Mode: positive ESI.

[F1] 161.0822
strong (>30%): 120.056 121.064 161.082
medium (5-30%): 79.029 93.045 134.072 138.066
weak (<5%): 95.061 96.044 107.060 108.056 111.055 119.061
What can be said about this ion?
Ion formula C8H9N4+; adduct and structure open. Retention time: 11.2 min.
Peaks: m/z 161.082 C8H9N4+ precursor | m/z 134.072 C7H8N3+ (loss of HCN) | m/z 121.064 C6H7N3+• | m/z 120.056 C6H6N3+ (loss of C2H3N) | m/z 119.061 C7H7N2+ (loss of CH2N2) | m/z 95.061 C5H7N2+ (loss of C3H2N2) | m/z 93.045 C5H5N2+ (loss of C3H4N2) | m/z 79.029 C4H3N2+ (loss of C4H6N2)

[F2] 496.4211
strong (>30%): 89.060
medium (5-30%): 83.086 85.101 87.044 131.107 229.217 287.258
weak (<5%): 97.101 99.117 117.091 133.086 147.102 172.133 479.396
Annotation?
C26H58NO7+; most likely C26H54O7 as [M+NH4]+. No structure assigned. Retention time: 11.2 min.
Peaks: m/z 229.217 C14H29O2+ | m/z 131.107 C7H15O2+ | m/z 117.091 C6H13O2+ | m/z 87.044 C4H7O2+ | m/z 85.101 C6H13+ | m/z 83.086 C6H11+

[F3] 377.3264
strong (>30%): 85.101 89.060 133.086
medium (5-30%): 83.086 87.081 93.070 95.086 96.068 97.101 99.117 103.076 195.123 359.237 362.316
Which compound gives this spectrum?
C21H45O5+; most likely C21H44O5 as [M+H]+. No structure assigned. Retention time: 11.2 min.
Peaks: m/z 195.123 C8H19O5+ (loss of C13H26) | m/z 103.076 C5H11O2+ | m/z 99.117 C7H15+ | m/z 97.101 C7H13+ | m/z 95.086 C7H11+ | m/z 93.070 C7H9+ | m/z 87.081 C5H11O+ | m/z 85.101 C6H13+ | m/z 83.086 C6H11+
Possible structures for C21H44O5 [M+H]+ (probability): 2-[2-[2-(2-tridecoxyethoxy)ethoxy]ethoxy]ethanol, CCCCCCCCCCCCCOCCOCCOCCOCCO, p=0.10 | other, p=0.90

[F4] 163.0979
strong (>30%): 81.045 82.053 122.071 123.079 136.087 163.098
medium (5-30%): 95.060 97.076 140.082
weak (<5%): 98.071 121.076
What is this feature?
Ion formula C8H11N4+; adduct and structure open. Retention time: 11.3 min.
Peaks: m/z 163.098 C8H11N4+ precursor | m/z 136.087 C7H10N3+ (loss of HCN) | m/z 123.079 C6H9N3+• | m/z 122.071 C6H8N3+ (loss of C2H3N) | m/z 97.076 C5H9N2+ (loss of C3H2N2) | m/z 95.060 C5H7N2+ (loss of C3H4N2) | m/z 81.045 C4H5N2+ (loss of C4H6N2)

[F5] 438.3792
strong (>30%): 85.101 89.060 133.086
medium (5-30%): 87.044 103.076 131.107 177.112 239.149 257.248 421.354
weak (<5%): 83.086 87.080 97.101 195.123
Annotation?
C23H52NO6+; most likely C23H48O6 as [M+NH4]+. No structure assigned. Retention time: 11.3 min.
Peaks: m/z 421.354 C23H49O6+ (loss of NH3) | m/z 239.149 C10H23O6+ (loss of C13H29N) | m/z 195.123 C8H19O5+ | m/z 131.107 C7H15O2+ | m/z 103.076 C5H11O2+ | m/z 97.101 C7H13+ | m/z 87.044 C4H7O2+ | m/z 85.101 C6H13+
Possible structures for C23H48O6 [M+NH4]+ (probability): 2-[2-[2-[2-(2-tridecoxyethoxy)ethoxy]ethoxy]ethoxy]ethanol, CCCCCCCCCCCCCOCCOCCOCCOCCOCCO, p=0.30 | other, p=0.70

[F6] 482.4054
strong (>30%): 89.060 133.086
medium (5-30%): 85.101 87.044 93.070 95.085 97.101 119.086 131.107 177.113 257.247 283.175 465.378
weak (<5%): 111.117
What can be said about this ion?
C25H56NO7+; most likely C25H52O7 as [M+NH4]+. No structure assigned. Retention time: 11.3 min.
Peaks: m/z 465.378 C25H53O7+ (loss of NH3) | m/z 283.175 C12H27O7+ (loss of C13H29N) | m/z 257.247 C16H33O2+ | m/z 131.107 C7H15O2+ | m/z 119.086 C9H11+ | m/z 111.117 C8H15+ | m/z 97.101 C7H13+ | m/z 95.085 C7H11+ | m/z 93.070 C7H9+ | m/z 87.044 C4H7O2+ | m/z 85.101 C6H13+
Possible structures for C25H52O7 [M+NH4]+ (probability): CCCCCCCCCCCCCOCCOCCOCCOCCOCCOCCO, p=0.30 | CC(C)CCCCCCCCCCOCCOCCOCCOCCOCCOCCO, p=0.09 | other, p=0.61

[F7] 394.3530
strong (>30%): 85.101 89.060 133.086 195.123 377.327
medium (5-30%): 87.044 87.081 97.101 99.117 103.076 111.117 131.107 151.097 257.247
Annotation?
C21H48NO5+; most likely C21H44O5 as [M+NH4]+. No structure assigned. Retention time: 11.3 min.
Peaks: m/z 377.327 C21H45O5+ (loss of NH3) | m/z 195.123 C8H19O5+ (loss of C13H29N) | m/z 151.097 C6H15O4+ | m/z 131.107 C7H15O2+ | m/z 111.117 C8H15+ | m/z 103.076 C5H11O2+ | m/z 99.117 C7H15+ | m/z 97.101 C7H13+ | m/z 87.081 C5H11O+ | m/z 87.044 C4H7O2+ | m/z 85.101 C6H13+
Possible structures for C21H44O5 [M+NH4]+ (probability): 2-[2-[2-(2-tridecoxyethoxy)ethoxy]ethoxy]ethanol, CCCCCCCCCCCCCOCCOCCOCCOCCO, p=0.27 | CCCCCCCCCCCCOCCCOCCOCCOCCO (in silico), p=0.04 | other, p=0.69

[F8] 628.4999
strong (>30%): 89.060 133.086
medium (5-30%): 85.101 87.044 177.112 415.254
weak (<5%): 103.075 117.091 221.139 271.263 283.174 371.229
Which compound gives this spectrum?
C32H70NO10+; most likely C32H66O10 as [M+NH4]+. No structure assigned. Retention time: 11.3 min.
Peaks: m/z 415.254 C18H39O10+ | m/z 221.139 C10H21O5+ | m/z 177.112 C8H17O4+ | m/z 133.086 C6H13O3+ | m/z 89.060 C4H9O2+ | m/z 87.044 C4H7O2+ | m/z 85.101 C6H13+
Possible structures for C32H66O10 [M+NH4]+ (probability): CCCCCCCCCCCCCCOCCOCCOCCOCCOCCOCCOCCOCCOCCO, p=0.50 | other, p=0.50

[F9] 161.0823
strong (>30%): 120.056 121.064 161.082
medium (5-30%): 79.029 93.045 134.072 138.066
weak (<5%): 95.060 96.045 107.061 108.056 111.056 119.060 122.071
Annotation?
Ion formula C8H9N4+; adduct and structure open. Retention time: 11.3 min.
Peaks: m/z 161.082 C8H9N4+ precursor | m/z 134.072 C7H8N3+ (loss of HCN) | m/z 121.064 C6H7N3+• | m/z 120.056 C6H6N3+ (loss of C2H3N) | m/z 119.060 C7H7N2+ (loss of CH2N2) | m/z 95.060 C5H7N2+ (loss of C3H2N2) | m/z 93.045 C5H5N2+ (loss of C3H4N2) | m/z 79.029 C4H3N2+ (loss of C4H6N2)

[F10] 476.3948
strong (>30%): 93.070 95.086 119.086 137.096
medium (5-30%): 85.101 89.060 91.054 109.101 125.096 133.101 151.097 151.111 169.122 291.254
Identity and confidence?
Ion formula C26H54NO6+; adduct and structure open. Another ion of the same compound would help confirm this. Retention time: 11.4 min.
Peaks: m/z 291.254 C16H35O4+ (loss of C10H19NO2) | m/z 169.122 C10H17O2+ | m/z 151.111 C10H15O+ | m/z 151.097 C6H15O4+ | m/z 137.096 C9H13O+ | m/z 133.101 C10H13+ | m/z 125.096 C8H13O+ | m/z 119.086 C9H11+ | m/z 109.101 C8H13+ | m/z 95.086 C7H11+ | m/z 93.070 C7H9+ | m/z 91.054 C7H7+ | m/z 85.101 C6H13+

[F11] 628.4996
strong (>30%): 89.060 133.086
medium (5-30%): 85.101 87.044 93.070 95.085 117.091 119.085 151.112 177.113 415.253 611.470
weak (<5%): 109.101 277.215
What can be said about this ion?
Level 3: related to the [M+NH4]+ ion of Polidocanol, CCCCCCCCCCCCOCCOCCOCCOCCOCCOCCOCCOCCOCCO, with +C2H4 (+28.0313 Da). (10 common, 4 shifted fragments) That gives C32H66O10 ([M+NH4]+). The link is tentative. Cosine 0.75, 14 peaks. Retention time: 11.4 min.
Peaks: m/z 415.253 C18H39O10+ | m/z 177.113 C8H17O4+ | m/z 133.086 C6H13O3+ | m/z 117.091 C6H13O2+ | m/z 89.060 C4H9O2+ | m/z 87.044 C4H7O2+ | m/z 85.101 C6H13+

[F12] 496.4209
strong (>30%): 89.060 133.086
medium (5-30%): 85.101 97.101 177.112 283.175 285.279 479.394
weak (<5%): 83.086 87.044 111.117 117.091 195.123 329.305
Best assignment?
C26H58NO7+; most likely C26H54O7 as [M+NH4]+. No structure assigned. Retention time: 11.4 min.
Peaks: m/z 479.394 C26H55O7+ (loss of NH3) | m/z 283.175 C12H27O7+ | m/z 97.101 C7H13+ | m/z 85.101 C6H13+
Possible structures for C26H54O7 [M+NH4]+ (probability): 3,6,9,12,15,18-Hexaoxadotriacontan-1-ol, CCCCCCCCCCCCCCOCCOCCOCCOCCOCCOCCO, p=0.57 | other, p=0.43

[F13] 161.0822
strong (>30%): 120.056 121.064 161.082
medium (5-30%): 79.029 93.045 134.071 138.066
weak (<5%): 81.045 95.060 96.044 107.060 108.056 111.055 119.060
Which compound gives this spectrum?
Ion formula C8H9N4+; adduct and structure open. Retention time: 11.4 min.
Peaks: m/z 161.082 C8H9N4+ precursor | m/z 134.071 C7H8N3+ (loss of HCN) | m/z 121.064 C6H7N3+• | m/z 120.056 C6H6N3+ (loss of C2H3N) | m/z 119.060 C7H7N2+ (loss of CH2N2) | m/z 107.060 C6H7N2+ (loss of C2H2N2) | m/z 95.060 C5H7N2+ (loss of C3H2N2) | m/z 93.045 C5H5N2+ (loss of C3H4N2) | m/z 79.029 C4H3N2+ (loss of C4H6N2)

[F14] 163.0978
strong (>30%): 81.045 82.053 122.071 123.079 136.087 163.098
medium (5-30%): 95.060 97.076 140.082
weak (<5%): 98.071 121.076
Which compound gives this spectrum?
Ion formula C8H11N4+; adduct and structure open. Retention time: 11.5 min.
Peaks: m/z 163.098 C8H11N4+ precursor | m/z 136.087 C7H10N3+ (loss of HCN) | m/z 123.079 C6H9N3+• | m/z 122.071 C6H8N3+ (loss of C2H3N) | m/z 97.076 C5H9N2+ (loss of C3H2N2) | m/z 95.060 C5H7N2+ (loss of C3H4N2) | m/z 81.045 C4H5N2+ (loss of C4H6N2)

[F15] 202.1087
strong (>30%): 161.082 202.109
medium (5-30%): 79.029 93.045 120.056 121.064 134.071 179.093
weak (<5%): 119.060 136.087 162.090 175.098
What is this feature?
Ion formula C10H12N5+; adduct and structure open. Retention time: 11.5 min.
Peaks: m/z 202.109 C10H12N5+ precursor | m/z 175.098 C9H11N4+ (loss of HCN) | m/z 161.082 C8H9N4+ (loss of C2H3N) | m/z 134.071 C7H8N3+ (loss of C3H4N2) | m/z 120.056 C6H6N3+ (loss of C4H6N2) | m/z 93.045 C5H5N2+ (loss of C5H7N3) | m/z 79.029 C4H3N2+ (loss of C6H9N3)

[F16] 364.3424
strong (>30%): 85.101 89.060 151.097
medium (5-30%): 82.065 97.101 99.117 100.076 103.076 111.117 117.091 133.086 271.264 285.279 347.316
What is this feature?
Ion formula C20H46NO4+; adduct and structure open. Class: Organooxygen compounds. Retention time: 11.5 min.
Peaks: m/z 347.316 C20H43O4+ (loss of NH3) | m/z 285.279 C18H37O2+ (loss of C2H9NO2) | m/z 271.264 C17H35O2+ (loss of C3H11NO2) | m/z 151.097 C6H15O4+ | m/z 117.091 C6H13O2+ | m/z 111.117 C8H15+ | m/z 103.076 C5H11O2+ | m/z 99.117 C7H15+ | m/z 97.101 C7H13+ | m/z 85.101 C6H13+

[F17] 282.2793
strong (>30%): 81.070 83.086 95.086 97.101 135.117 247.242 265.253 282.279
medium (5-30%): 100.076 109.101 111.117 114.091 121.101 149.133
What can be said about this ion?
Ion formula C18H36NO+; adduct and structure open. Retention time: 11.5 min.
Peaks: m/z 282.279 C18H36NO+ precursor | m/z 265.253 C18H33O+ (loss of NH3) | m/z 247.242 C18H31+ (loss of H2O + NH3) | m/z 149.133 C11H17+ (loss of C7H19NO) | m/z 135.117 C10H15+ (loss of C8H21NO) | m/z 121.101 C9H13+ (loss of C9H23NO) | m/z 114.091 C6H12NO+ (loss of C12H24) | m/z 111.117 C8H15+ (loss of C10H21NO) | m/z 109.101 C8H13+ (loss of C10H23NO) | m/z 100.076 C5H10NO+ (loss of C13H26) | m/z 97.101 C7H13+ (loss of C11H23NO) | m/z 95.086 C7H11+ (loss of C11H25NO) | m/z 83.086 C6H11+ (loss of C12H25NO) | m/z 81.070 C6H9+

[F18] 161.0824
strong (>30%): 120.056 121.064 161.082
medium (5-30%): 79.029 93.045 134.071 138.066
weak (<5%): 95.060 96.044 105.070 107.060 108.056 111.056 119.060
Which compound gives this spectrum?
Ion formula C8H9N4+; adduct and structure open. Retention time: 11.5 min.
Peaks: m/z 161.082 C8H9N4+ precursor | m/z 134.071 C7H8N3+ (loss of HCN) | m/z 121.064 C6H7N3+• | m/z 120.056 C6H6N3+ (loss of C2H3N) | m/z 119.060 C7H7N2+ (loss of CH2N2) | m/z 107.060 C6H7N2+ (loss of C2H2N2) | m/z 95.060 C5H7N2+ (loss of C3H2N2) | m/z 93.045 C5H5N2+ (loss of C3H4N2) | m/z 79.029 C4H3N2+ (loss of C4H6N2)

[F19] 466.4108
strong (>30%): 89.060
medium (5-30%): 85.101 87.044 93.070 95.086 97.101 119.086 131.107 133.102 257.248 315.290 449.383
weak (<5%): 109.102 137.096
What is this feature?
C25H56NO6+; most likely C25H52O6 as [M+NH4]+. No structure assigned. Retention time: 11.5 min.
Peaks: m/z 449.383 C25H53O6+ (loss of NH3) | m/z 137.096 C9H13O+ | m/z 133.102 C10H13+ | m/z 131.107 C7H15O2+ | m/z 119.086 C9H11+ | m/z 109.102 C8H13+ | m/z 97.101 C7H13+ | m/z 95.086 C7H11+ | m/z 93.070 C7H9+ | m/z 87.044 C4H7O2+ | m/z 85.101 C6H13+
Possible structures for C25H52O6 [M+NH4]+ (probability): CCCCCCCCCCCCOCCOCCOCC(C)OCC(C)OCC(C)O (in silico), p=0.11 | CCCCCCCCCCCCOCC(C)OCC(C)OCC(C)OCCOCCO, p=0.06 | other, p=0.83

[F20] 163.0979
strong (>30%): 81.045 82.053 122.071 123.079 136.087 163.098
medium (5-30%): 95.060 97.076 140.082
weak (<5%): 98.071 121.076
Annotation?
Ion formula C8H11N4+; adduct and structure open. Retention time: 11.6 min.
Peaks: m/z 163.098 C8H11N4+ precursor | m/z 136.087 C7H10N3+ (loss of HCN) | m/z 123.079 C6H9N3+• | m/z 122.071 C6H8N3+ (loss of C2H3N) | m/z 97.076 C5H9N2+ (loss of C3H2N2) | m/z 95.060 C5H7N2+ (loss of C3H4N2) | m/z 81.045 C4H5N2+ (loss of C4H6N2)

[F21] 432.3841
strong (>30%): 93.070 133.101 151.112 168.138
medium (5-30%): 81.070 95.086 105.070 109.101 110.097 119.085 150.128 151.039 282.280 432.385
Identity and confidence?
C28H50NO2+; most likely C28H49NO2 as [M+H]+. No structure assigned. Retention time: 11.6 min.
Peaks: m/z 432.385 C28H50NO2+ precursor | m/z 282.280 C18H36NO+ (loss of C10H14O) | m/z 168.138 C10H18NO+ | m/z 151.112 C10H15O+ | m/z 150.128 C10H16N+ | m/z 133.101 C10H13+ | m/z 119.085 C9H11+ | m/z 110.097 C7H12N+ | m/z 109.101 C8H13+ | m/z 105.070 C8H9+ | m/z 95.086 C7H11+ | m/z 93.070 C7H9+ | m/z 81.070 C6H9+

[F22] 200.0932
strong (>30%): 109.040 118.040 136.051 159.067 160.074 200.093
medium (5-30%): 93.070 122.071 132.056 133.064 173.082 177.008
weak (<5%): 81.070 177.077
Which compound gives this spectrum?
Ion formula C10H10N5+; adduct and structure open. Retention time: 11.6 min.
Peaks: m/z 200.093 C10H10N5+ precursor | m/z 173.082 C9H9N4+ (loss of HCN) | m/z 160.074 C8H8N4+• | m/z 159.067 C8H7N4+ (loss of C2H3N) | m/z 133.064 C7H7N3+• | m/z 132.056 C7H6N3+ (loss of C3H4N2) | m/z 122.071 C6H8N3+ (loss of C4H2N2) | m/z 118.040 C6H4N3+ (loss of C4H6N2)

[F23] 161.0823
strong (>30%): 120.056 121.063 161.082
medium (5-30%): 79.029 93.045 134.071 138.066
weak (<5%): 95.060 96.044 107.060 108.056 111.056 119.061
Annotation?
Ion formula C8H9N4+; adduct and structure open. Retention time: 11.6 min.
Peaks: m/z 161.082 C8H9N4+ precursor | m/z 134.071 C7H8N3+ (loss of HCN) | m/z 121.063 C6H7N3+• | m/z 120.056 C6H6N3+ (loss of C2H3N) | m/z 107.060 C6H7N2+ (loss of C2H2N2) | m/z 93.045 C5H5N2+ (loss of C3H4N2) | m/z 79.029 C4H3N2+ (loss of C4H6N2)

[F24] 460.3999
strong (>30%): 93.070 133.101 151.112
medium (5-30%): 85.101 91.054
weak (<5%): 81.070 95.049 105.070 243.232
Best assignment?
C26H54NO5+; most likely C26H50O5 as [M+NH4]+. No structure assigned. Retention time: 11.6 min.
Peaks: m/z 151.112 C10H15O+ | m/z 133.101 C10H13+ | m/z 105.070 C8H9+ | m/z 93.070 C7H9+ | m/z 91.054 C7H7+ | m/z 85.101 C6H13+

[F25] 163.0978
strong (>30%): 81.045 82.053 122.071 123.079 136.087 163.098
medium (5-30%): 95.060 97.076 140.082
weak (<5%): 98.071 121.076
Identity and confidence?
Ion formula C8H11N4+; adduct and structure open. Retention time: 11.7 min.
Peaks: m/z 163.098 C8H11N4+ precursor | m/z 136.087 C7H10N3+ (loss of HCN) | m/z 123.079 C6H9N3+• | m/z 122.071 C6H8N3+ (loss of C2H3N) | m/z 97.076 C5H9N2+ (loss of C3H2N2) | m/z 95.060 C5H7N2+ (loss of C3H4N2) | m/z 81.045 C4H5N2+ (loss of C4H6N2)

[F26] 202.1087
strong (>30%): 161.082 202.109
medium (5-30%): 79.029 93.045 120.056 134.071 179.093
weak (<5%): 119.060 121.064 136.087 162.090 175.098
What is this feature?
Ion formula C10H12N5+; adduct and structure open. Retention time: 11.7 min.
Peaks: m/z 202.109 C10H12N5+ precursor | m/z 175.098 C9H11N4+ (loss of HCN) | m/z 161.082 C8H9N4+ (loss of C2H3N) | m/z 134.071 C7H8N3+ (loss of C3H4N2) | m/z 120.056 C6H6N3+ (loss of C4H6N2) | m/z 93.045 C5H5N2+ (loss of C5H7N3) | m/z 79.029 C4H3N2+ (loss of C6H9N3)

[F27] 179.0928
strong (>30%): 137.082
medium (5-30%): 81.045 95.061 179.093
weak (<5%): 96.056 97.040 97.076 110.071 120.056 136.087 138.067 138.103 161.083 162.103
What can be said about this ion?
Ion formula C8H11N4O+; adduct and structure open. Retention time: 11.7 min.
Peaks: m/z 179.093 C8H11N4O+ precursor | m/z 161.083 C8H9N4+ (loss of H2O) | m/z 137.082 C6H9N4+ (loss of C2H2O) | m/z 110.071 C5H8N3+ (loss of C3H3NO) | m/z 96.056 C4H6N3+ (loss of C4H5NO) | m/z 95.061 C5H7N2+ (loss of C3H4N2O) | m/z 81.045 C4H5N2+ (loss of C4H6N2O)

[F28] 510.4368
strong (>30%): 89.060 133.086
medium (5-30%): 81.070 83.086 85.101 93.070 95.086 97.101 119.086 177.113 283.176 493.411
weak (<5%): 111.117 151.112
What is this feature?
C27H60NO7+; most likely C27H56O7 as [M+NH4]+. No structure assigned. Retention time: 11.7 min.
Peaks: m/z 493.411 C27H57O7+ (loss of NH3) | m/z 283.176 C12H27O7+ | m/z 151.112 C10H15O+ | m/z 119.086 C9H11+ | m/z 111.117 C8H15+ | m/z 97.101 C7H13+ | m/z 95.086 C7H11+ | m/z 93.070 C7H9+ | m/z 85.101 C6H13+ | m/z 83.086 C6H11+ | m/z 81.070 C6H9+
Possible structures for C27H56O7 [M+NH4]+ (probability): CCCCCCCCCCCCCCCOCCOCCOCCOCCOCCOCCO, p=0.50 | other, p=0.50

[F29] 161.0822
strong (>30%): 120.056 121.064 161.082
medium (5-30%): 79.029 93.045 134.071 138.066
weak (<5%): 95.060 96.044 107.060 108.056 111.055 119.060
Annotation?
Ion formula C8H9N4+; adduct and structure open. Retention time: 11.8 min.
Peaks: m/z 161.082 C8H9N4+ precursor | m/z 134.071 C7H8N3+ (loss of HCN) | m/z 121.064 C6H7N3+• | m/z 120.056 C6H6N3+ (loss of C2H3N) | m/z 119.060 C7H7N2+ (loss of CH2N2) | m/z 107.060 C6H7N2+ (loss of C2H2N2) | m/z 95.060 C5H7N2+ (loss of C3H2N2) | m/z 93.045 C5H5N2+ (loss of C3H4N2) | m/z 79.029 C4H3N2+ (loss of C4H6N2)

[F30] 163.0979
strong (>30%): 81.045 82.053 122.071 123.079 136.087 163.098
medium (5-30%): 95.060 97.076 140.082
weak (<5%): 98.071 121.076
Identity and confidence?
Ion formula C8H11N4+; adduct and structure open. Retention time: 11.8 min.
Peaks: m/z 163.098 C8H11N4+ precursor | m/z 136.087 C7H10N3+ (loss of HCN) | m/z 123.079 C6H9N3+• | m/z 122.071 C6H8N3+ (loss of C2H3N) | m/z 97.076 C5H9N2+ (loss of C3H2N2) | m/z 95.060 C5H7N2+ (loss of C3H4N2) | m/z 81.045 C4H5N2+ (loss of C4H6N2)

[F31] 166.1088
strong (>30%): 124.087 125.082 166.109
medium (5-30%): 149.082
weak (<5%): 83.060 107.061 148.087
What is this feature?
Ion formula C7H12N5+; adduct and structure open. Retention time: 11.8 min.
Peaks: m/z 166.109 C7H12N5+ precursor | m/z 149.082 C7H9N4+ (loss of NH3) | m/z 125.082 C5H9N4+ (loss of C2H3N) | m/z 124.087 C6H10N3+ (loss of CH2N2)

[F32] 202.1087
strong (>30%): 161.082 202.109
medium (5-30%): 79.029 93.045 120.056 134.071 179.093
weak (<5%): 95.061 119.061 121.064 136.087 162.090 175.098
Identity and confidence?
Ion formula C10H12N5+; adduct and structure open. Retention time: 11.8 min.
Peaks: m/z 202.109 C10H12N5+ precursor | m/z 175.098 C9H11N4+ (loss of HCN) | m/z 161.082 C8H9N4+ (loss of C2H3N) | m/z 134.071 C7H8N3+ (loss of C3H4N2) | m/z 120.056 C6H6N3+ (loss of C4H6N2) | m/z 93.045 C5H5N2+ (loss of C5H7N3) | m/z 79.029 C4H3N2+ (loss of C6H9N3)

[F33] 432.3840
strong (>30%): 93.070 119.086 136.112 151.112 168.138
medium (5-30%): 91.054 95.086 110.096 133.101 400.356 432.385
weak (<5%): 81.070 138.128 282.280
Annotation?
C28H50NO2+; most likely C28H49NO2 as [M+H]+. No structure assigned. Retention time: 11.8 min.
Peaks: m/z 432.385 C28H50NO2+ precursor | m/z 282.280 C18H36NO+ (loss of C10H14O) | m/z 168.138 C10H18NO+ | m/z 151.112 C10H15O+ | m/z 138.128 C9H16N+ | m/z 136.112 C9H14N+ | m/z 133.101 C10H13+ | m/z 119.086 C9H11+ | m/z 110.096 C7H12N+ | m/z 95.086 C7H11+ | m/z 93.070 C7H9+ | m/z 91.054 C7H7+ | m/z 81.070 C6H9+

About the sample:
Source given for the study: environmental samples
Acquired on: Q Exactive
Study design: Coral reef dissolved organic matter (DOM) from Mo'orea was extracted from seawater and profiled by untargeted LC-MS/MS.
Setting: coral reef, Mo'orea
Material: seawater DOM (PPL extract)
Method: Q Exactive LC-MS/MS, PPL extract
Dataset: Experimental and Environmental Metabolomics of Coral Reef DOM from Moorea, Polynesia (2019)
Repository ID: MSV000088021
